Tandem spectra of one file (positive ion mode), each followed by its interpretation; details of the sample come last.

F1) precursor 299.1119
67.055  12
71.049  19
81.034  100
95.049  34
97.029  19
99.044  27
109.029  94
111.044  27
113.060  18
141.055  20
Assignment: Ion formula probably C14H19O7+. tR 380 s.
Peak assignments: 67.055: C5H7+; 71.049: C4H7O+; 81.034: C5H5O+; 95.049: C6H7O+; 97.029: C5H5O2+; 99.044: C5H7O2+; 109.029: C6H5O2+; 111.044: C6H7O2+; 113.060: C6H9O2+; 141.055: C7H9O3+

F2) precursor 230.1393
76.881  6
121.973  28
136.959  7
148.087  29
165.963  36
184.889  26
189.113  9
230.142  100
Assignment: Unassigned. tR 566 s.

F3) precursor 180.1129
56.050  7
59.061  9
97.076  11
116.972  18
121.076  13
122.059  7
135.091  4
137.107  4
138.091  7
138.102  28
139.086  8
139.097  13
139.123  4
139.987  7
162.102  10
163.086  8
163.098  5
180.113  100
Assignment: The ion is C9H14N3O+. tR 703 s.
Peak assignments: 56.050: C3H6N+; 59.061: C2H7N2+; 97.076: C5H9N2+ loss of C4H5NO; 121.076: C7H9N2+ loss of C2H5NO; 122.059: C7H8NO+ loss of C2H6N2; 135.091: C8H11N2+ loss of CH3NO; 137.107: C8H13N2+ loss of HNCO; 138.091: C8H12NO+ loss of CH2N2; 138.102: C7H12N3+ loss of C2H2O; 139.086: C7H11N2O+ loss of C2H3N; 162.102: C9H12N3+ loss of H2O; 163.086: C9H11N2O+ loss of NH3; 180.113: C9H14N3O+ precursor

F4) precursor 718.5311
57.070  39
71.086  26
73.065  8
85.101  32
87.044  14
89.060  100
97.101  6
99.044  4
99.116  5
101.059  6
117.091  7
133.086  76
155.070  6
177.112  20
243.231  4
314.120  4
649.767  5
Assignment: C35H76NO13+; most likely C35H72O13 as [M+NH4]+. No structure assigned. tR 373 s.
Chance of each structure for C35H72O13 [M+NH4]+: 0.48 CCCCCCCCCCCOCCOCCOCCOCCOCCOCCOCCOCCOCCOCCOCCOCCO; 0.52 none of these
Peak assignments: 57.070: C4H9+; 71.086: C5H11+; 73.065: C4H9O+; 85.101: C6H13+; 87.044: C4H7O2+; 89.060: C4H9O2+; 97.101: C7H13+; 99.044: C5H7O2+; 99.116: C7H15+; 101.059: C5H9O2+; 117.091: C6H13O2+; 133.086: C6H13O3+; 155.070: C8H11O3+; 177.112: C8H17O4+

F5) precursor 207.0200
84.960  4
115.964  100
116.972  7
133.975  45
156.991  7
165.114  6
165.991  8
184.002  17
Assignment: Unknown. tR 516 s.

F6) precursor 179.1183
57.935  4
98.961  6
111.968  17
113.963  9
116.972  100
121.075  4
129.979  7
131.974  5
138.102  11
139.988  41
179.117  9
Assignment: Unassigned. tR 555 s.

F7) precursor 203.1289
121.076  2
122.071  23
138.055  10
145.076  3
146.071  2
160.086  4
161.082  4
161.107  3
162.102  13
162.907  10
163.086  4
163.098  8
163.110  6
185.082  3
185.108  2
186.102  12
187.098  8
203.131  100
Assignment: Unassigned. tR 704 s.

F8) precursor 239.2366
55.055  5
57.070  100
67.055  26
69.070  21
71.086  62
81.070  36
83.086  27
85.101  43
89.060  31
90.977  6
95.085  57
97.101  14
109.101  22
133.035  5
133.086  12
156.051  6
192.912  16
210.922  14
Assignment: The ion is C16H31O+. Likely class: Fatty Acyls. tR 456 s.
Peak assignments: 55.055: C4H7+; 57.070: C4H9+; 67.055: C5H7+; 69.070: C5H9+; 71.086: C5H11+; 81.070: C6H9+; 83.086: C6H11+; 85.101: C6H13+; 95.085: C7H11+; 97.101: C7H13+; 109.101: C8H13+

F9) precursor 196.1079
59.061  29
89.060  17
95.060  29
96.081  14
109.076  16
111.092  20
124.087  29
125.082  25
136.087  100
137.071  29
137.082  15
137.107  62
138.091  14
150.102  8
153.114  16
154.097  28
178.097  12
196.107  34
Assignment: C9H14N3O2+; most likely C9H13N3O2 as [M+H]+. No structure assigned. tR 707 s.
Peak assignments: 59.061: C2H7N2+; 95.060: C5H7N2+; 96.081: C6H10N+; 109.076: C6H9N2+ loss of C3H5NO2; 111.092: C6H11N2+ loss of C3H3NO2; 124.087: C6H10N3+ loss of C3H4O2; 136.087: C7H10N3+ loss of C2H4O2; 137.071: C7H9N2O+ loss of C2H5NO; 137.107: C8H13N2+ loss of CHNO2; 138.091: C8H12NO+ loss of CH2N2O; 150.102: C8H12N3+ loss of CH2O2; 154.097: C7H12N3O+ loss of C2H2O; 178.097: C9H12N3O+ loss of H2O; 196.107: C9H14N3O2+ precursor

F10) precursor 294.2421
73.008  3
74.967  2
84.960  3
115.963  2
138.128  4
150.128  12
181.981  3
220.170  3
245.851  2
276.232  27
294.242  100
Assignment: Ion formula probably C18H32NO2+. tR 403 s.
Chance of each structure for C18H31NO2 [M+H]+: 0.21 CC(=CCC(C)C=C1CN2CCCC2C(C)(O)C1)C(C)O; 0.03 17-cyanoheptadec-9-enoic acid, N#CCCCCCCCC=CCCCCCCCC(=O)O; 0.76 none of these
Peak assignments: 138.128: C9H16N+; 150.128: C10H16N+; 220.170: C14H22NO+ loss of C4H10O; 276.232: C18H30NO+ loss of H2O; 294.242: C18H32NO2+ precursor

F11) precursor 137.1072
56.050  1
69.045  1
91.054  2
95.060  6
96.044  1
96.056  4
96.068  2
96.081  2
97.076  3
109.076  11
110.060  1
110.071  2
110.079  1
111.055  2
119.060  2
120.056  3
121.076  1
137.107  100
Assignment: The ion is C8H13N2+. Possibly formed in the source. tR 709 s.
Peak assignments: 56.050: C3H6N+ loss of C5H7N; 69.045: C3H5N2+ loss of C5H8; 91.054: C7H7+ loss of CH6N2; 95.060: C5H7N2+ loss of C3H6; 96.081: C6H10N+ loss of C2H3N; 97.076: C5H9N2+ loss of C3H4; 109.076: C6H9N2+ loss of C2H4; 121.076: C7H9N2+ loss of CH4; 137.107: C8H13N2+ precursor

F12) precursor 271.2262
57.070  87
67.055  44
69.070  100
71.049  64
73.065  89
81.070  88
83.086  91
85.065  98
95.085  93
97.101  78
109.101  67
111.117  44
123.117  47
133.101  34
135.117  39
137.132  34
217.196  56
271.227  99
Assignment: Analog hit: FA 18:2;O | [M+H]+ | delta -26.0157 | -C2H2. That gives C16H30O3 ([M+H]+). The formula is firmer than the structure. tR 376 s.
Peak assignments: 57.070: C4H9+; 67.055: C5H7+; 69.070: C5H9+; 71.049: C4H7O+; 73.065: C4H9O+; 81.070: C6H9+; 83.086: C6H11+; 85.065: C5H9O+; 95.085: C7H11+; 97.101: C7H13+; 109.101: C8H13+; 111.117: C8H15+; 123.117: C9H15+; 133.101: C10H13+; 135.117: C10H15+; 137.132: C10H17+; 217.196: C16H25+ loss of 3 H2O; 271.227: C16H31O3+ precursor

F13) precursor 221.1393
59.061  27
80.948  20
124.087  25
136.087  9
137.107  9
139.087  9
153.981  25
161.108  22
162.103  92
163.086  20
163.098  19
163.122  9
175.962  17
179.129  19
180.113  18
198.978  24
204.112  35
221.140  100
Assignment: The ion is C11H17N4O+. This ion alone may not settle the call. tR 707 s.
Peak assignments: 59.061: C2H7N2+; 124.087: C6H10N3+ loss of C5H7NO; 136.087: C7H10N3+ loss of C4H7NO; 137.107: C8H13N2+ loss of C3H4N2O; 139.087: C7H11N2O+ loss of C4H6N2; 161.108: C10H13N2+ loss of CH4N2O; 162.103: C9H12N3+ loss of C2H5NO; 163.086: C9H11N2O+ loss of C2H6N2; 163.098: C8H11N4+ loss of C3H6O; 163.122: C10H15N2+ loss of CH2N2O; 179.129: C9H15N4+ loss of C2H2O; 180.113: C9H14N3O+ loss of C2H3N; 221.140: C11H17N4O+ precursor

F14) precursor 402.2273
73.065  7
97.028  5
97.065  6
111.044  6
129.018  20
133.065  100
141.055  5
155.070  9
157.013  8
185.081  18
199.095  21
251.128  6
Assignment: Ion formula probably C23H32NO5+. tR 375 s.
Peak assignments: 73.065: C4H9O+; 97.028: C5H5O2+; 97.065: C6H9O+; 111.044: C6H7O2+; 129.018: C5H5O4+; 133.065: C9H9O+; 141.055: C7H9O3+; 155.070: C8H11O3+; 157.013: C6H5O5+; 185.081: C9H13O4+; 199.095: C10H15O4+; 251.128: C14H19O4+

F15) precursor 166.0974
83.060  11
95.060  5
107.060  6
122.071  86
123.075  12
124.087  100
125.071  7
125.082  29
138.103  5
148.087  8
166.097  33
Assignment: C8H12N3O+; most likely C8H11N3O as [M+H]+. No structure assigned. tR 657 s.
Chance of each structure for C8H11N3O [M+H]+: 0.05 N-[(2-methylpyrimidin-4-yl)methyl]acetamide, CC(=O)NCc1ccnc(C)n1; 0.05 CC(=O)Cc1cnc(C)nc1N (in silico); 0.03 Cc1ncc(CCC=O)c(N)n1 (in silico); 0.87 none of these
Peak assignments: 83.060: C4H7N2+ loss of C4H5NO; 95.060: C5H7N2+ loss of C3H5NO; 107.060: C6H7N2+ loss of C2H5NO; 122.071: C6H8N3+ loss of C2H4O; 124.087: C6H10N3+ loss of C2H2O; 125.071: C6H9N2O+ loss of C2H3N; 138.103: C7H12N3+ loss of CO; 148.087: C8H10N3+ loss of H2O; 166.097: C8H12N3O+ precursor

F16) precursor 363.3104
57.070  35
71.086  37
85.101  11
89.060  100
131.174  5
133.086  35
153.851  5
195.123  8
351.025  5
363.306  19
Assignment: [M+H]+ of C20H42O5. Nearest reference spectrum 3,6,9,12-Tetraoxatetracosan-1-ol, CCCCCCCCCCCCOCCOCCOCCOCCO; the fit is partial, so an isomer is as likely. Chain isomers are possible. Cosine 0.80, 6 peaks. tR 420 s.
Peak assignments: 57.070: C4H9+; 71.086: C5H11+; 85.101: C6H13+; 195.123: C8H19O5+

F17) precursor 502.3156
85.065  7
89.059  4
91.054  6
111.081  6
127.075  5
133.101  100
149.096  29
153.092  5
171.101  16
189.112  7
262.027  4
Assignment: C29H40O6, [M+NH4]+: CCCc1ccc(C2OC(C(O)CO)C3OC(c4ccc(CCC)cc4)OC(CCC)C3O2)cc1 or an isomer (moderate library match). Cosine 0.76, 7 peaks. tR 436 s.
Peak assignments: 85.065: C5H9O+; 91.054: C7H7+; 133.101: C10H13+; 149.096: C10H13O+; 153.092: C9H13O2+; 171.101: C9H15O3+; 189.112: C9H17O4+

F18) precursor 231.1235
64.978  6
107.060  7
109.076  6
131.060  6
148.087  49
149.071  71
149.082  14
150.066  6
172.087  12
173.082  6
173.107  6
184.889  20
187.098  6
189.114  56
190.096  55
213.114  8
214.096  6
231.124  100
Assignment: The ion is C12H15N4O+. tR 705 s.
Peak assignments: 107.060: C6H7N2+; 109.076: C6H9N2+; 131.060: C8H7N2+; 148.087: C8H10N3+ loss of C4H5NO; 149.071: C8H9N2O+ loss of C4H6N2; 149.082: C7H9N4+ loss of C5H6O; 150.066: C7H8N3O+ loss of C5H7N; 172.087: C10H10N3+ loss of C2H5NO; 173.082: C9H9N4+ loss of C3H6O; 173.107: C11H13N2+ loss of CH2N2O; 187.098: C10H11N4+ loss of C2H4O; 189.114: C10H13N4+ loss of C2H2O; 231.124: C12H15N4O+ precursor

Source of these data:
Species: Homo sapiens
MS platform: Q Exactive
Study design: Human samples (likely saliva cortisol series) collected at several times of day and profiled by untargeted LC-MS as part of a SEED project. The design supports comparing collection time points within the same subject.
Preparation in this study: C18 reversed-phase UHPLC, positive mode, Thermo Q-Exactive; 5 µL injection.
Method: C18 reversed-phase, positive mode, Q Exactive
Time: waking
Study: SEED - - part 1 Jan 2018
Tags: SEED, Human
